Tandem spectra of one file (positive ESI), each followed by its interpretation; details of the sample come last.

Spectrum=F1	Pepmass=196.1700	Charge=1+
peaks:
81.0702(0.8)[C6H9+] 84.0445(0.8)[C4H6NO+]
95.0855(0.8)[C7H11+] 196.1699(100.0)[C12H22NO+ precursor]
Result: The ion is C12H22NO+. RT 450 s. Collision energy 30.

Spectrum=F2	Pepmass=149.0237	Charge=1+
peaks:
93.0335(3.6)[C6H5O+] 111.0440(1.1)
121.0285(25.2)[C7H5O2+] 121.0396(6.0)
149.0236(100.0)[C8H5O3+ precursor]
Result: The ion is C8H5O3+. RT 450 s. Collision energy 30.

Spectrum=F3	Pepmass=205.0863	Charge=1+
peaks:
149.0235(100.0)[C8H5O3+]
Result: The ion is C12H13O3+. RT 451 s. Collision energy 30.

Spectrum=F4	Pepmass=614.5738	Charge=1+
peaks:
71.0858(11.2)[C5H11+] 81.0701(51.4)[C6H9+]
83.0859(10.4)[C6H11+] 85.1015(10.2)[C6H13+]
93.0700(8.2)[C7H9+] 95.0858(43.9)[C7H11+]
97.1013(10.0)[C7H13+] 107.0856(11.2)[C8H11+]
109.1014(29.4)[C8H13+] 119.0860(7.4)[C9H11+]
121.1013(18.0)[C9H13+] 123.1171(16.5)[C9H15+]
135.1169(14.7)[C10H15+] 137.1330(10.1)[C10H17+]
147.1174(8.4)[C11H15+] 149.1328(17.4)[C11H17+]
161.1320(10.7)[C12H17+] 163.1483(10.1)[C12H19+]
313.2741(41.2)[C19H37O3+] 341.3062(41.5)[C21H41O3+]
579.5352(100.0)[C37H71O4+] 614.5744(76.6)[C37H76NO5+ precursor]
Result: DG 16:0_18:0, C37H72O5, [M+NH4]+; diacylglycerol by its class-specific fragments. RT 450 s. Collision energy 30.

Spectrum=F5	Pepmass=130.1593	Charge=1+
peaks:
74.0965(12.1)[C4H12N+] 88.1123(52.5)[C5H14N+]
130.1593(100.0)[C8H20N+ precursor]
Result: The ion is C8H20N+. RT 450 s. Collision energy 30.

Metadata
Organism: Arabidopsis thaliana
Instrument: Thermo Q Exactive HF hybrid Orbitrap
Method: lipidomics, CSH C18, positive mode
Material: plant tissue
Dataset: Arabidopsis Nit1 knockout metabolomics
